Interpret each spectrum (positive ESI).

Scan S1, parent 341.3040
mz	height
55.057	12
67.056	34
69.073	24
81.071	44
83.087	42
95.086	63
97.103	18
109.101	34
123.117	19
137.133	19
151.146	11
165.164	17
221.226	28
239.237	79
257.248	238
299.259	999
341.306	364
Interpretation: Ion formula probably C21H41O3+. This ion alone may not settle the call. Estimated probability 0.52. Observed at 3.8 min.
Peak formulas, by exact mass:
  341.306 = C21H41O3+ (precursor)
  299.259 = C18H35O3+ (loss of C3H6)
  257.248 = C16H33O2+ (loss of C5H8O)
  239.237 = C16H31O+
  95.086 = C7H11+

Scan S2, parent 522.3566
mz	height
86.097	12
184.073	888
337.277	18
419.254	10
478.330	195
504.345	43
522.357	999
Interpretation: The ion is C26H53NO7P+. Estimated probability 1.00. Observed at 1.6 min.
Peak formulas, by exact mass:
  522.357 = C26H53NO7P+ (precursor)
  504.345 = C26H51NO6P+ (loss of H2O)
  478.330 = C24H49NO6P+ (loss of C2H4O)

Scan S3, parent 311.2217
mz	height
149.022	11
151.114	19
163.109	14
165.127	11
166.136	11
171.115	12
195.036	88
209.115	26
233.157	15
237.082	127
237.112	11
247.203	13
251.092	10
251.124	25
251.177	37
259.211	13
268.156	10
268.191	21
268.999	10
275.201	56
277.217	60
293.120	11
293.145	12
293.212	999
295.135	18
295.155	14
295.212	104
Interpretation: Likely formula C18H30O4 ([M+H]+, ion C18H31O4+). Estimated probability 0.98. Observed at 0.6 min.
Peak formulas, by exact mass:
  293.212 = C18H29O3+ (loss of H2O)
  275.201 = C18H27O2+ (loss of 2 H2O)

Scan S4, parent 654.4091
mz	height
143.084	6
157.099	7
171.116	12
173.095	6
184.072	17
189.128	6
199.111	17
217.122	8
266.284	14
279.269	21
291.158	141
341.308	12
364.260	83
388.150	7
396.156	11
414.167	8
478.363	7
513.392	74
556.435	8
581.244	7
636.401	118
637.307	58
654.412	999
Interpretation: Precursor ion composition C35H61NO8P+; no structure assigned. Observed at 3.4 min.
Peak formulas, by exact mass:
  654.412 = C35H61NO8P+ (precursor)
  636.401 = C35H59NO7P+ (loss of H2O)
  556.435 = C35H58NO4+ (loss of H3PO4)
  414.167 = C19H29NO7P+
  396.156 = C19H27NO6P+
  388.150 = C17H27NO7P+
  364.260 = C18H39NO4P+
  291.158 = C17H23O4+
  279.269 = C19H35O+
  266.284 = C18H36N+
  217.122 = C14H17O2+
  199.111 = C14H15O+
  189.128 = C13H17O+

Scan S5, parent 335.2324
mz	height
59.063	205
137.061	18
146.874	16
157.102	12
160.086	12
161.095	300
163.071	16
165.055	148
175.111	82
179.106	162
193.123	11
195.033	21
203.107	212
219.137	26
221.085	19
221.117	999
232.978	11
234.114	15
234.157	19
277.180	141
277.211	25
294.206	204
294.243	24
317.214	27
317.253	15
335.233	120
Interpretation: The ion is C19H31N2O3+. This ion alone may not settle the call. Estimated probability 0.95. Observed at 1.0 min.
Peak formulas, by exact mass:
  335.233 = C19H31N2O3+ (precursor)
  294.206 = C17H28NO3+ (loss of C2H3N)
  277.180 = C17H25O3+ (loss of C2H6N2)
  221.117 = C13H17O3+
  203.107 = C13H15O2+
  175.111 = C12H15O+
  165.055 = C9H9O3+
  161.095 = C11H13O+

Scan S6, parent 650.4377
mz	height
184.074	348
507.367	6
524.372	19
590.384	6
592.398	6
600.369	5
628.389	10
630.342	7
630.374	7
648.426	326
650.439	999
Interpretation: The ion is C33H65NO9P+. Estimated probability 0.96. Observed at 2.8 min.
Peak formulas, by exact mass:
  650.439 = C33H65NO9P+ (precursor)
  524.372 = C26H55NO7P+

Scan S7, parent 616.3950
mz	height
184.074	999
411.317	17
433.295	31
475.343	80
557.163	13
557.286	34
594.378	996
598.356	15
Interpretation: PC 24:3, C32H58NO8P, [M+H]+; phosphatidylcholine by its class-specific fragments. Only the total of carbons and double bonds is known. Observed at 2.1 min.
Peak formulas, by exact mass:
  475.343 = C29H47O5+

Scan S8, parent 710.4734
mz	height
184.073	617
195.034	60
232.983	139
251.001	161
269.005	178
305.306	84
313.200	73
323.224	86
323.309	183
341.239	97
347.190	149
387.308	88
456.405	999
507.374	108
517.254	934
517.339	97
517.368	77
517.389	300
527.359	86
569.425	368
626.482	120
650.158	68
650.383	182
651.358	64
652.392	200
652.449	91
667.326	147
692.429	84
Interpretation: Formula only (level 4): ion C39H69NO8P+; adduct uncertain. Observed at 3.3 min.
Peak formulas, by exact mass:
  626.482 = C39H64NO5+ (loss of H5O3P)
  517.389 = C32H53O5+
  456.405 = C27H54NO4+
  347.190 = C23H25NO2+•
  313.200 = C17H29O5+

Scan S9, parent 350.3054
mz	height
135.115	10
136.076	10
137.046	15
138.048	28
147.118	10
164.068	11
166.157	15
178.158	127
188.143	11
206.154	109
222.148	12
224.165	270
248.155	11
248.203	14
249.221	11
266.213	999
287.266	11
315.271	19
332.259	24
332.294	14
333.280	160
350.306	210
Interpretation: The ion is C22H40NO2+. Estimated probability 0.96. Observed at 0.9 min.
Peak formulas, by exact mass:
  350.306 = C22H40NO2+ (precursor)
  333.280 = C22H37O2+ (loss of NH3)
  266.213 = C16H28NO2+ (loss of C6H12)
  224.165 = C13H22NO2+
  206.154 = C13H20NO+

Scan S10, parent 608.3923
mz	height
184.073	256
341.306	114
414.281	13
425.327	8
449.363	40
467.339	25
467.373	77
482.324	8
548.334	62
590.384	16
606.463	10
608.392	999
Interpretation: The ion is C30H59NO9P+. Class: Glycerophospholipids. Estimated probability 0.91. Observed at 2.9 min.
Peak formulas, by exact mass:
  608.392 = C30H59NO9P+ (precursor)
  590.384 = C30H57NO8P+ (loss of H2O)
  548.334 = C27H51NO8P+ (loss of C3H8O)
  467.373 = C28H51O5+
  467.339 = C27H47O6+
  449.363 = C28H49O4+
  341.306 = C21H41O3+

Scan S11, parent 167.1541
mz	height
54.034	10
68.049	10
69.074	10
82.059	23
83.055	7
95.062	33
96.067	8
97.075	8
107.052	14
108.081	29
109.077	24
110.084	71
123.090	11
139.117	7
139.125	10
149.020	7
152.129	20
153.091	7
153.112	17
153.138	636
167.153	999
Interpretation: The ion is C10H19N2+. Estimated probability 0.91. Observed at 0.5 min.
Peak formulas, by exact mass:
  167.153 = C10H19N2+ (precursor)
  153.138 = C9H17N2+ (loss of CH2)
  108.081 = C7H10N+ (loss of C3H9N)

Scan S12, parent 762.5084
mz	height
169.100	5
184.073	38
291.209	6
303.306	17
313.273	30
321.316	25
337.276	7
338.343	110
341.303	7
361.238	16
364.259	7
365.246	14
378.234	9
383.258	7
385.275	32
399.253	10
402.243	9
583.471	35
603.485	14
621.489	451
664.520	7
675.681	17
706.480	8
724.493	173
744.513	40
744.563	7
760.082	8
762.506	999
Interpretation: Precursor ion composition C43H73NO8P+; no structure assigned. Observed at 4.5 min.
Peak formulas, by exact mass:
  762.506 = C43H73NO8P+ (precursor)
  724.493 = C40H71NO8P+ (loss of C3H2)
  621.489 = C41H65O4+
  385.275 = C25H37O3+
  338.343 = C22H44NO+
  321.316 = C22H41O+
  313.273 = C19H37O3+

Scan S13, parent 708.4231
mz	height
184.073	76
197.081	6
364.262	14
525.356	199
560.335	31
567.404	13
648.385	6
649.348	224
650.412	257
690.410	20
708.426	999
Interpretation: The ion is best explained as C38H55FN7O5+. Observed at 2.6 min.
Peak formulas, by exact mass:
  708.426 = C38H55FN7O5+ (precursor)
  690.410 = C38H53FN7O4+ (loss of H2O)
  650.412 = C37H53FN5O4+ (loss of CH2N2O)
  649.348 = C35H46FN6O5+ (loss of C3H9N)

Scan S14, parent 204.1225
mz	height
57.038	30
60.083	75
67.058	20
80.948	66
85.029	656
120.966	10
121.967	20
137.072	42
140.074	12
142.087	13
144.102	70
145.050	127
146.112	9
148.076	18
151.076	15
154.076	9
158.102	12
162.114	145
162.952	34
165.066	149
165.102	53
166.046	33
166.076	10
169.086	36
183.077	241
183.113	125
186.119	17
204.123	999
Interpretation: The ion is C9H18NO4+. Estimated probability 1.00. Observed at 0.4 min.
Peak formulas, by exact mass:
  204.123 = C9H18NO4+ (precursor)
  169.086 = C9H13O3+ (loss of H2O + NH3)
  145.050 = C6H9O4+ (loss of C3H9N)
  144.102 = C7H14NO2+ (loss of C2H4O2)
  85.029 = C4H5O2+

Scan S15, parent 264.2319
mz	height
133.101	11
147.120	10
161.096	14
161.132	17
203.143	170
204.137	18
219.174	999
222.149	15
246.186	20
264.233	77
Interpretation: The ion is C17H30NO+. Estimated probability 1.00. Observed at 0.8 min.
Peak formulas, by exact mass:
  264.233 = C17H30NO+ (precursor)
  219.174 = C15H23O+ (loss of C2H7N)

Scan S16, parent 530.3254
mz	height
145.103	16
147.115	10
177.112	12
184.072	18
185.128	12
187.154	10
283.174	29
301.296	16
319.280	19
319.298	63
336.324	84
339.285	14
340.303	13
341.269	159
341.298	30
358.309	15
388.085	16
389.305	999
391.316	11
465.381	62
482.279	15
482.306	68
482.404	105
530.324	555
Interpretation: Lipid: LPE 22:4 (C27H48NO7P, [M+H]+). Observed at 1.8 min.
Peak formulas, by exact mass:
  530.324 = C27H49NO7P+ (precursor)
  482.306 = C26H45NO5P+ (loss of CH4O2)
  389.305 = C25H41O3+
  341.269 = C20H37O4+
  319.298 = C22H39O+

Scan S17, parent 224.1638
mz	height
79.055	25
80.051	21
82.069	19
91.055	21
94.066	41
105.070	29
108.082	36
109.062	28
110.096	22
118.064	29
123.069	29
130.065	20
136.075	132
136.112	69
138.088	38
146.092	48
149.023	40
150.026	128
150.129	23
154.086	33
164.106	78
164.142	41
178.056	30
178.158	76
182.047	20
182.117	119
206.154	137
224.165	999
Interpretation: The ion is C13H22NO2+. Estimated probability 0.98. Observed at 0.6 min.
Peak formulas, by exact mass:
  224.165 = C13H22NO2+ (precursor)
  206.154 = C13H20NO+ (loss of H2O)
  182.117 = C10H16NO2+ (loss of C3H6)
  164.106 = C10H14NO+ (loss of C3H8O)
  154.086 = C8H12NO2+ (loss of C5H10)
  136.112 = C9H14N+ (loss of C4H8O2)
  136.075 = C8H10NO+ (loss of C5H12O)
  123.069 = C7H9NO+•
  110.096 = C7H12N+
  105.070 = C8H9+
  94.066 = C6H8N+
  79.055 = C6H7+

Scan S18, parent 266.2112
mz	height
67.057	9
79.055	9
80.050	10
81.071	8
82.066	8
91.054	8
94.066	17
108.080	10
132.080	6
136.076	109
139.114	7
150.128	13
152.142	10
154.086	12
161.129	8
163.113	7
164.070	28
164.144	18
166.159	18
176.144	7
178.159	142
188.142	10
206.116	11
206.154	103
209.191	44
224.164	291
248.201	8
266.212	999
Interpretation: The ion is C16H28NO2+. Estimated probability 0.94. Observed at 0.9 min.
Peak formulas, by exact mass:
  266.212 = C16H28NO2+ (precursor)
  224.164 = C13H22NO2+ (loss of C3H6)
  209.191 = C14H25O+ (loss of C2H3NO)
  206.154 = C13H20NO+ (loss of C3H8O)
  178.159 = C12H20N+ (loss of C4H8O2)
  166.159 = C11H20N+
  164.144 = C11H18N+
  154.086 = C8H12NO2+
  150.128 = C10H16N+
  136.076 = C8H10NO+
  94.066 = C6H8N+

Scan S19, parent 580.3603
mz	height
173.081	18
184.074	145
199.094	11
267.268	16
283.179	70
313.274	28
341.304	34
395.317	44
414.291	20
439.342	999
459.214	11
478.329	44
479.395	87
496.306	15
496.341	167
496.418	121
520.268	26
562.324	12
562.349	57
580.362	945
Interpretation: The ion is C28H55NO9P+. Estimated probability 0.99. Observed at 2.6 min.
Peak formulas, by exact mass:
  580.362 = C28H55NO9P+ (precursor)
  562.349 = C28H53NO8P+ (loss of H2O)
  496.341 = C24H51NO7P+ (loss of C4H4O2)
  478.329 = C24H49NO6P+
  439.342 = C26H47O5+
  395.317 = C24H43O4+

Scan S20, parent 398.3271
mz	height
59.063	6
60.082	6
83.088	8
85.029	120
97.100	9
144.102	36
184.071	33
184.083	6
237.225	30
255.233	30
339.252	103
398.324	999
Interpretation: CAR 16:1, C23H43NO4, [M+H]+; acylcarnitine by its class-specific fragments. Double-bond position and branching are not determined. Observed at 1.5 min.
Peak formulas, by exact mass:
  398.324 = C23H44NO4+ (precursor)
  339.252 = C20H35O4+ (loss of C3H9N)
  255.233 = C16H31O2+
  144.102 = C7H14NO2+
  97.100 = C7H13+
  85.029 = C4H5O2+
  60.082 = C3H10N+

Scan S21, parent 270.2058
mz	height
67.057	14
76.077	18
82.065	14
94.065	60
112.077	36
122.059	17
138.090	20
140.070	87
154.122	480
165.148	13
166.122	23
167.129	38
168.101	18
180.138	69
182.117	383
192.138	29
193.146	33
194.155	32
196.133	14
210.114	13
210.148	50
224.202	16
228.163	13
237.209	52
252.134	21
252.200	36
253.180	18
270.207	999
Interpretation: Ion formula probably C15H28NO3+. Estimated probability 0.69. Observed at 0.7 min.
Peak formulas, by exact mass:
  270.207 = C15H28NO3+ (precursor)
  194.155 = C12H20NO+ (loss of C3H8O2)
  192.138 = C12H18NO+ (loss of C3H10O2)
  182.117 = C10H16NO2+ (loss of C5H12O)
  180.138 = C11H18NO+ (loss of C4H10O2)
  166.122 = C10H16NO+
  154.122 = C9H16NO+
  140.070 = C7H10NO2+
  112.077 = C6H10NO+
  94.065 = C6H8N+

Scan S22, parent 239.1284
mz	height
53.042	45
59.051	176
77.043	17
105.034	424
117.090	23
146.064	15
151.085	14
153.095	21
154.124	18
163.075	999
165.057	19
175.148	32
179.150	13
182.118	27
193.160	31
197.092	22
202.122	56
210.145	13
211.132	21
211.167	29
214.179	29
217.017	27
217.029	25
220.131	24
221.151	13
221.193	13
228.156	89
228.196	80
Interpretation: Likely formula C13H18O4 ([M+H]+, ion C13H19O4+). Class: Benzene and substituted derivatives. Estimated probability 0.91. Observed at 0.5 min.
Chance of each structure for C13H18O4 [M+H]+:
  1-(2-hydroxypropoxy)propan-2-yl benzoate, CC(O)COCC(C)OC(=O)c1ccccc1: 0.09
  3-(3-hydroxypropoxy)propyl benzoate, O=C(OCCCOCCCO)c1ccccc1: 0.04
  other: 0.87
Peak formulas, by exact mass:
  163.075 = C10H11O2+ (loss of C3H8O2)
  105.034 = C7H5O+

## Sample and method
Sample origin: Rattus norvegicus
Preparation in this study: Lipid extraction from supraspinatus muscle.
Health: rotator cuff tear
Time: 0 days after surgery
Material: supraspinatus muscle
Setting: left shoulder
Title: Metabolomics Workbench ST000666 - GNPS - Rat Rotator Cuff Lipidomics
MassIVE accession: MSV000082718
